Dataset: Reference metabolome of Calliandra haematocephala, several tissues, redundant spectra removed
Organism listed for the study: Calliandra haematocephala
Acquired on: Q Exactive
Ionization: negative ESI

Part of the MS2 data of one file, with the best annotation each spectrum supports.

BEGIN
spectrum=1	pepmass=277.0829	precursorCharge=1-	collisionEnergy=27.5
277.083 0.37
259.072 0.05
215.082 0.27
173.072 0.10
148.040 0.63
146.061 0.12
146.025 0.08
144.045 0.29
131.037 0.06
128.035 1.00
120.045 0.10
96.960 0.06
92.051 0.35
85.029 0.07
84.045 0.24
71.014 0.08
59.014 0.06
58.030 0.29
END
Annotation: Composition C13H13N2O5-; not identified further.
Fragment ions: 277.083 C13H13N2O5- (precursor); 215.082 C12H11N2O2-; 173.072 C10H9N2O-; 148.040 C8H6NO2-; 146.061 C9H8NO-; 144.045 C9H6NO-; 128.035 C5H6NO3-; 120.045 C7H6NO-; 92.051 C6H6N-; 85.029 C4H5O2-; 84.045 C4H6NO-; 71.014 C3H3O2-; 59.014 C2H3O2-; 58.030 C2H4NO-

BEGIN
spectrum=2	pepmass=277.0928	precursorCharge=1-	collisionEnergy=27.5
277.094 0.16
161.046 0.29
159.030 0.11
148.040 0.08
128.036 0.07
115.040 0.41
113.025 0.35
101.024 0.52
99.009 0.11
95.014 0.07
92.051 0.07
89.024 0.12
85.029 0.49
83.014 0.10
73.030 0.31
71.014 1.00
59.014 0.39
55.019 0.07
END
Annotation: Composition C11H17O8-; not identified further.
Fragment ions: 277.094 C11H17O8- (precursor); 161.046 C6H9O5-; 159.030 C6H7O5-; 115.040 C5H7O3-; 113.025 C5H5O3-; 101.024 C4H5O3-; 99.009 C4H3O3-; 95.014 C5H3O2-; 89.024 C3H5O3-; 85.029 C4H5O2-; 83.014 C4H3O2-; 73.030 C3H5O2-; 71.014 C3H3O2-; 59.014 C2H3O2-; 55.019 C3H3O-

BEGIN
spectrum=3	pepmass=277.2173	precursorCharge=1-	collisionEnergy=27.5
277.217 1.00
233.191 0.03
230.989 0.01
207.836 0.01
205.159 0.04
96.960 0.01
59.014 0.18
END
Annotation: Ion C18H29O2-, likely [M-H]- of C18H30O2; structure open. Likely class: Fatty Acyls.
Fragment ions: 277.217 C18H29O2- (precursor); 233.191 C16H25O-; 205.159 C14H21O-; 59.014 C2H3O2-

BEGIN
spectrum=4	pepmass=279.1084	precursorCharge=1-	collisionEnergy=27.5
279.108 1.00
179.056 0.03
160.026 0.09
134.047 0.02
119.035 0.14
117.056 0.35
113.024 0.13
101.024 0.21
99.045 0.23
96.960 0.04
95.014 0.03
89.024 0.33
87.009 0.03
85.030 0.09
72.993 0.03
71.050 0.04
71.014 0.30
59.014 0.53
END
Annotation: Ion C11H19O8-, likely [M-H]- of C11H20O8; structure open.
Fragment ions: 279.108 C11H19O8- (precursor); 179.056 C6H11O6-; 119.035 C4H7O4-; 117.056 C5H9O3-; 113.024 C5H5O3-; 101.024 C4H5O3-; 99.045 C5H7O2-; 95.014 C5H3O2-; 89.024 C3H5O3-; 87.009 C3H3O3-; 85.030 C4H5O2-; 72.993 C2HO3-; 71.050 C4H7O-; 71.014 C3H3O2-; 59.014 C2H3O2-

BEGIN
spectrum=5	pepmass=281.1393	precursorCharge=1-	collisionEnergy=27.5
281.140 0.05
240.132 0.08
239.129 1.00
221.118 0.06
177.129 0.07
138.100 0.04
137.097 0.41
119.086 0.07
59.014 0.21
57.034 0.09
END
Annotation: Ion C15H21O5-, likely [M-H]- of C15H22O5; structure open.
Fragment ions: 281.140 C15H21O5- (precursor); 239.129 C13H19O4-; 221.118 C13H17O3-; 177.129 C12H17O-; 137.097 C9H13O-; 119.086 C9H11-; 59.014 C2H3O2-; 57.034 C3H5O-

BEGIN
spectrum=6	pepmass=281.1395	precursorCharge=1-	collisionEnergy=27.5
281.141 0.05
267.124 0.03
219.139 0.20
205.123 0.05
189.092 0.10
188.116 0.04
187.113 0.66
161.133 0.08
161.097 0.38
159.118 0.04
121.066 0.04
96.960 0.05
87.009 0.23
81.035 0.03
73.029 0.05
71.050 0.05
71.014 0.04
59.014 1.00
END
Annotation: Ion C15H21O5-, likely [M-H]- of C15H22O5; structure open.
Fragment ions: 281.141 C15H21O5- (precursor); 219.139 C14H19O2-; 205.123 C13H17O2-; 189.092 C12H13O2-; 187.113 C13H15O-; 161.133 C12H17-; 161.097 C11H13O-; 121.066 C8H9O-; 87.009 C3H3O3-; 73.029 C3H5O2-; 71.050 C4H7O-; 59.014 C2H3O2-

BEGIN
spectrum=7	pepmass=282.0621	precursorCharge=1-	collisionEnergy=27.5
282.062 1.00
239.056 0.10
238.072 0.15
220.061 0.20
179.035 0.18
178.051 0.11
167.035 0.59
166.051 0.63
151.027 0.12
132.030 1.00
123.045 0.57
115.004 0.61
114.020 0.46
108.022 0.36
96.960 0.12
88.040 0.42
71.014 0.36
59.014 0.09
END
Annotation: Ion C12H12NO7-, likely [M-H]- of C12H13NO7; structure open. Likely class: Carboxylic acids and derivatives.
Fragment ions: 282.062 C12H12NO7- (precursor); 239.056 C11H11O6-; 238.072 C11H12NO5-; 220.061 C11H10NO4-; 179.035 C9H7O4-; 178.051 C9H8NO3-; 167.035 C8H7O4-; 166.051 C8H8NO3-; 151.027 C7H5NO3-•; 132.030 C4H6NO4-; 123.045 C7H7O2-; 115.004 C4H3O4-; 114.020 C4H4NO3-; 108.022 C6H4O2-•; 88.040 C3H6NO2-; 71.014 C3H3O2-; 59.014 C2H3O2-
Structure candidates for C12H13NO7 [M-H]-, most likely first: COc1cc(C(=O)NC(CC(=O)O)C(=O)O)ccc1O (in silico) (6%); 2-[(2-hydroxy-4-methoxybenzoyl)amino]butanedioic acid, COc1ccc(C(=O)NC(CC(=O)O)C(=O)O)c(O)c1 (4%); COc1cc(O)ccc1C(=O)NC(CC(=O)O)C(=O)O (in silico) (3%); something else (87%)

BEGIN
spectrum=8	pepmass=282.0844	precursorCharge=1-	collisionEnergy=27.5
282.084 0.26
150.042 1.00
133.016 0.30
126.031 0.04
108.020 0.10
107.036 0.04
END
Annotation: Level 2: Guanosine | C10H13N5O5 | [M-H]- | C1(O)C(CO)OC(n2cnc3c(O)nc(=N)[nH]c32)C1O. Compound class: Purine nucleosides.
Fragment ions: 282.084 C10H12N5O5- (precursor); 150.042 C5H4N5O- from *n1cnc2c(O)nc(=N)[nH]c21; 126.031 C4H4N3O2-; 108.020 C4H2N3O-; 107.036 C4H3N4-

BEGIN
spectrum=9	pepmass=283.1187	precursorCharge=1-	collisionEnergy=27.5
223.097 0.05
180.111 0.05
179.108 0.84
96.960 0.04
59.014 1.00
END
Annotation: Ion C14H19O6-, likely [M-H]- of C14H20O6; structure open.
Fragment ions: 223.097 C12H15O4-; 179.108 C11H15O2-; 59.014 C2H3O2-

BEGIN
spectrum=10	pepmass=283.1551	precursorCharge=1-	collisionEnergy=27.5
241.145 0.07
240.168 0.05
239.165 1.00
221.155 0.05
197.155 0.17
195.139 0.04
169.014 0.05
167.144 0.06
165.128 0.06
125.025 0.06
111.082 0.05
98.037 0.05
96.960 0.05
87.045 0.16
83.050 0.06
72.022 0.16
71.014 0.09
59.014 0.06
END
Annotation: Ion C15H23O5-, likely [M-H]- of C15H24O5; structure open.
Fragment ions: 241.145 C13H21O4-; 239.165 C14H23O3-; 221.155 C14H21O2-; 197.155 C12H21O2-; 195.139 C12H19O2-; 169.014 C7H5O5-; 167.144 C11H19O-; 165.128 C11H17O-; 125.025 C6H5O3-; 111.082 C7H11O-; 87.045 C4H7O2-; 83.050 C5H7O-; 71.014 C3H3O2-; 59.014 C2H3O2-

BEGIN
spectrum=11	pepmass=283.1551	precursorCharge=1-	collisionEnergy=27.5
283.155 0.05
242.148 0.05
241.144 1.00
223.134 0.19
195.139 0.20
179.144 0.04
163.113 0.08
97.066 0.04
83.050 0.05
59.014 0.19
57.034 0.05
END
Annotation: Composition C15H23O5-; not identified further.
Fragment ions: 283.155 C15H23O5- (precursor); 241.144 C13H21O4-; 223.134 C13H19O3-; 195.139 C12H19O2-; 163.113 C11H15O-; 83.050 C5H7O-; 59.014 C2H3O2-; 57.034 C3H5O-

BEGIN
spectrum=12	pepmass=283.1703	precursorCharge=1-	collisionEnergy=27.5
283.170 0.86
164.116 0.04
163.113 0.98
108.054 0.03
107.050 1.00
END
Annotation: Ion C19H23O2-, likely [M-H]- of C19H24O2; structure open. Likely class: Benzene and substituted derivatives.
Fragment ions: 283.170 C19H23O2- (precursor); 163.113 C11H15O-; 107.050 C7H7O-
Structure candidates for C19H24O2 [M-H]-, most likely first: Cc1ccc(O)c(Cc2cc(C)cc(C(C)(C)C)c2O)c1 (47%); something else (53%)

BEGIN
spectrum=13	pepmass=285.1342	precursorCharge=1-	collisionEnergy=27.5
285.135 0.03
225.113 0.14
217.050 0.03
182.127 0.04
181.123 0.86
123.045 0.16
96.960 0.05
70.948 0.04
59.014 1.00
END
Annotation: Composition C14H21O6-; not identified further.
Fragment ions: 285.135 C14H21O6- (precursor); 225.113 C12H17O4-; 181.123 C11H17O2-; 123.045 C7H7O2-; 59.014 C2H3O2-

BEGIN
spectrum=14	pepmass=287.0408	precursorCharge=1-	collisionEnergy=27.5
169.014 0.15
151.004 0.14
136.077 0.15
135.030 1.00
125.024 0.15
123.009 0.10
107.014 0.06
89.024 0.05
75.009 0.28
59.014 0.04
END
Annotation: Tentative composition C11H11O9-.
Fragment ions: 169.014 C7H5O5-; 135.030 C4H7O5-; 125.024 C6H5O3-; 89.024 C3H5O3-; 75.009 C2H3O3-

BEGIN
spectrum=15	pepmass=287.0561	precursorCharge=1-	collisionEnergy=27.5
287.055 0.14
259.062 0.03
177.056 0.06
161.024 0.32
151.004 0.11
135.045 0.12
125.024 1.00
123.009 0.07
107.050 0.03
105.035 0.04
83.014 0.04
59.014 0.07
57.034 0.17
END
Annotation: Composition C15H11O6-; not identified further.
Fragment ions: 287.055 C15H11O6- (precursor); 161.024 C9H5O3-; 135.045 C8H7O2-; 125.024 C6H5O3-; 83.014 C4H3O2-; 59.014 C2H3O2-; 57.034 C3H5O-

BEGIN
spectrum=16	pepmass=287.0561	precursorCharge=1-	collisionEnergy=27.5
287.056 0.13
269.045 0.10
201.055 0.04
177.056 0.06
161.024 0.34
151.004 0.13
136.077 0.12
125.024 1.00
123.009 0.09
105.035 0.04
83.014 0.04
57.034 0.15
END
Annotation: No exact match. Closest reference: 2-(2,6-dihydroxyphenyl)-3,5,7-trihydroxy-2,3-dihydrochromen-4-one, O=C1c2c(O)cc(O)cc2OC(c2c(O)cccc2O)C1O ([M-H]- 303.0510), shifted by -15.9949 (-O). That gives C15H12O6 ([M-H]-). Suggests one oxygen fewer (a deoxy form). The scaffold is a hypothesis.
Fragment ions: 287.056 C15H11O6- (precursor); 269.045 C15H9O5-; 201.055 C12H9O3-; 161.024 C9H5O3-; 125.024 C6H5O3-; 105.035 C7H5O-; 83.014 C4H3O2-; 57.034 C3H5O-

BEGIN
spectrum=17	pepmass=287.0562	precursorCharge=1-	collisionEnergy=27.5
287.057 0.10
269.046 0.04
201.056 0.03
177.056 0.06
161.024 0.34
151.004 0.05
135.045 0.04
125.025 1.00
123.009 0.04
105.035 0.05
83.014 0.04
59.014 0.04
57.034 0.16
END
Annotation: Composition C15H11O6-; not identified further.
Fragment ions: 287.057 C15H11O6- (precursor); 161.024 C9H5O3-; 125.025 C6H5O3-; 105.035 C7H5O-; 83.014 C4H3O2-; 59.014 C2H3O2-; 57.034 C3H5O-

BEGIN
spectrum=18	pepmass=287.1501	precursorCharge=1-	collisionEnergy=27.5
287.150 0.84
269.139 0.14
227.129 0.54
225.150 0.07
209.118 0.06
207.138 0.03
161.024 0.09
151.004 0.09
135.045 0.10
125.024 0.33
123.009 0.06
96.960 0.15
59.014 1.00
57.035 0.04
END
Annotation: Composition C14H23O6-; not identified further.
Fragment ions: 287.150 C14H23O6- (precursor); 269.139 C14H21O5-; 227.129 C12H19O4-; 225.150 C13H21O3-; 209.118 C12H17O3-; 135.045 C8H7O2-; 125.024 C6H5O3-; 59.014 C2H3O2-; 57.035 C3H5O-

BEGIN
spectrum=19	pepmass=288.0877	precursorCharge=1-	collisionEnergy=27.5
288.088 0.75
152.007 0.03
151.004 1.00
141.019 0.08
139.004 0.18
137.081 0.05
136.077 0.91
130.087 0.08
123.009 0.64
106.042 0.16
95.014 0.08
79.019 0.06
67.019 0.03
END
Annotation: Composition C15H14NO5-; not identified further. Likely class: Depsides and depsidones.
Fragment ions: 288.088 C15H14NO5- (precursor); 141.019 C6H5O4-; 136.077 C8H10NO-; 106.042 C7H6O-•; 95.014 C5H3O2-; 79.019 C5H3O-

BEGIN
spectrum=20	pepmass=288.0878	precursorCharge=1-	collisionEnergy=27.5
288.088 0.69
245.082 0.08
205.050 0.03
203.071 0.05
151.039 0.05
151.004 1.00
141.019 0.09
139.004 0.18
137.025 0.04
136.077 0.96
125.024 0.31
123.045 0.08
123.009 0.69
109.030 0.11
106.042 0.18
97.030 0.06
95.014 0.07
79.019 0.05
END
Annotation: Composition C15H14NO5-; not identified further. Likely class: Depsides and depsidones.
Fragment ions: 288.088 C15H14NO5- (precursor); 245.082 C14H13O4-; 203.071 C12H11O3-; 141.019 C6H5O4-; 137.025 C7H5O3-; 136.077 C8H10NO-; 125.024 C6H5O3-; 123.045 C7H7O2-; 109.030 C6H5O2-; 106.042 C7H6O-•; 97.030 C5H5O2-; 95.014 C5H3O2-; 79.019 C5H3O-

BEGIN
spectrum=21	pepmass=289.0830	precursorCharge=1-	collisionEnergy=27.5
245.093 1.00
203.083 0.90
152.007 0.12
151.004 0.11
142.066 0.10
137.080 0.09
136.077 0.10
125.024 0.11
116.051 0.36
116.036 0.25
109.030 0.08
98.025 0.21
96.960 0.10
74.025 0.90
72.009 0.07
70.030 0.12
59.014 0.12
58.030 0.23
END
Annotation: Ion C14H13N2O5-, likely [M-H]- of C14H14N2O5; structure open. Likely class: Carboxylic acids and derivatives.
Fragment ions: 245.093 C13H13N2O3-; 203.083 C11H11N2O2-; 142.066 C10H8N-; 136.077 C8H10NO-; 125.024 C6H5O3-; 116.051 C8H6N-; 116.036 C4H6NO3-; 109.030 C6H5O2-; 98.025 C4H4NO2-; 74.025 C2H4NO2-; 72.009 C2H2NO2-; 70.030 C3H4NO-; 59.014 C2H3O2-; 58.030 C2H4NO-
Structure candidates for C14H14N2O5 [M-H]-, most likely first: Malonyltryptophan, O=C(O)CC(=O)NC(Cc1c[nH]c2ccccc12)C(=O)O (16%); something else (84%)

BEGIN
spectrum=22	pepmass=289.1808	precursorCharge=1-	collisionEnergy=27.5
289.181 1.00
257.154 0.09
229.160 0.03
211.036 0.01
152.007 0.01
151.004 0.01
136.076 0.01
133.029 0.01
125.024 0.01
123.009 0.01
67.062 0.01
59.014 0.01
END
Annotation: Composition C18H25O3-; not identified further.
Fragment ions: 289.181 C18H25O3- (precursor); 257.154 C17H21O2-; 229.160 C16H21O-; 133.029 C8H5O2-; 125.024 C6H5O3-; 59.014 C2H3O2-

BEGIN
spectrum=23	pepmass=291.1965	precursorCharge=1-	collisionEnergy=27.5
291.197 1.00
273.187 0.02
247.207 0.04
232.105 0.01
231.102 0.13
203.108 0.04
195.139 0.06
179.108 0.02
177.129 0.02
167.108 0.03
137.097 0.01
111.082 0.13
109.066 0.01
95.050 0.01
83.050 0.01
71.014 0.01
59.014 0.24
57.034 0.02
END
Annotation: Composition C18H27O3-; not identified further. Likely class: Fatty Acyls.
Fragment ions: 291.197 C18H27O3- (precursor); 273.187 C18H25O2-; 247.207 C17H27O-; 203.108 C13H15O2-; 195.139 C12H19O2-; 179.108 C11H15O2-; 177.129 C12H17O-; 167.108 C10H15O2-; 137.097 C9H13O-; 111.082 C7H11O-; 109.066 C7H9O-; 95.050 C6H7O-; 83.050 C5H7O-; 59.014 C2H3O2-; 57.034 C3H5O-

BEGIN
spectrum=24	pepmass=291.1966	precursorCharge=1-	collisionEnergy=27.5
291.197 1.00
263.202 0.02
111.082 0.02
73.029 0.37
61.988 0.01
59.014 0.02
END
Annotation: Composition C18H27O3-; not identified further.
Fragment ions: 291.197 C18H27O3- (precursor); 263.202 C17H27O2-; 111.082 C7H11O-; 73.029 C3H5O2-; 59.014 C2H3O2-

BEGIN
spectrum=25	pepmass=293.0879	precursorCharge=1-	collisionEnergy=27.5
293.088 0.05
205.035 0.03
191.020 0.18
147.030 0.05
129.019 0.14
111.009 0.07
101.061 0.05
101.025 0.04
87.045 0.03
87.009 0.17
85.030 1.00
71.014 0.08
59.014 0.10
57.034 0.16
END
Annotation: Ion C11H17O9-, likely [M-H]- of C11H18O9; structure open. Likely class: Organooxygen compounds.
Fragment ions: 293.088 C11H17O9- (precursor); 191.020 C6H7O7-; 147.030 C5H7O5-; 129.019 C5H5O4-; 111.009 C5H3O3-; 101.061 C5H9O2-; 87.009 C3H3O3-; 85.030 C4H5O2-; 71.014 C3H3O2-; 59.014 C2H3O2-; 57.034 C3H5O-

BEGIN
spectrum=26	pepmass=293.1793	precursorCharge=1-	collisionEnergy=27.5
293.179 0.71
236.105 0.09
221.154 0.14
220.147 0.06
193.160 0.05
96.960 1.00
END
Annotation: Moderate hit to Myristyl sulfate, CCCCCCCCCCCCCCOS(=O)(=O)O; C14H30O4S as [M-H]-. The formula is firmer than the structure. Chain, branch and double-bond positions are not determined. Belongs to Organic acids and derivatives > Organic sulfuric acids and derivatives.
Fragment ions: 293.179 C14H29O4S- (precursor); 221.154 C14H21O2-; 96.960 HO4S-

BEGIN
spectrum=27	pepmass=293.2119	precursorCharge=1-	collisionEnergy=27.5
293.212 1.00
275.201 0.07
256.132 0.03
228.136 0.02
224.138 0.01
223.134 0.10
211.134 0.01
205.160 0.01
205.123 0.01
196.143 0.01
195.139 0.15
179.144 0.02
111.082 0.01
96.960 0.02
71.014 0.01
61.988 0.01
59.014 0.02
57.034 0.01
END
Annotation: [M-H]- of C18H30O3. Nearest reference: FA 18:3;O; the fit is partial. Class: fatty acid.
Fragment ions: 293.212 C18H29O3- (precursor); 275.201 C18H27O2-; 223.134 C13H19O3-; 195.139 C12H19O2-; 179.144 C12H19O-; 59.014 C2H3O2-

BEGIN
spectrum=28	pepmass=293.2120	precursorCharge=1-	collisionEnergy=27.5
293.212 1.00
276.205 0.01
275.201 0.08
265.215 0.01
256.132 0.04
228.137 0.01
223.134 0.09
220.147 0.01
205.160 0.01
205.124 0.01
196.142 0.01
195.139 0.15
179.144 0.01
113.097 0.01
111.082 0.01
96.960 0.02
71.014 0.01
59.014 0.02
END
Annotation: [M-H]- of C18H30O3. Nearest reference: FA 18:3;O; the fit is partial. Compound class: fatty acid.
Fragment ions: 293.212 C18H29O3- (precursor); 275.201 C18H27O2-; 223.134 C13H19O3-; 205.160 C14H21O-; 205.124 C13H17O2-; 195.139 C12H19O2-; 179.144 C12H19O-; 113.097 C7H13O-; 111.082 C7H11O-; 59.014 C2H3O2-

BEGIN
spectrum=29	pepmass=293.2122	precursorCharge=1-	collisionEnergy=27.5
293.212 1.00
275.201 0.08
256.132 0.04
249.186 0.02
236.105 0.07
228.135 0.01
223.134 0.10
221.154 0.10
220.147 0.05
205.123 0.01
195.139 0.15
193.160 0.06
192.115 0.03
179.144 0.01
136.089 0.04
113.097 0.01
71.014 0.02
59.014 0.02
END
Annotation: Composition C18H29O3-; not identified further. Likely class: Fatty Acyls.
Fragment ions: 293.212 C18H29O3- (precursor); 275.201 C18H27O2-; 249.186 C16H25O2-; 223.134 C13H19O3-; 221.154 C14H21O2-; 220.147 C14H20O2-•; 205.123 C13H17O2-; 195.139 C12H19O2-; 193.160 C13H21O-; 192.115 C12H16O2-•; 179.144 C12H19O-; 136.089 C9H12O-•; 113.097 C7H13O-; 71.014 C3H3O2-; 59.014 C2H3O2-
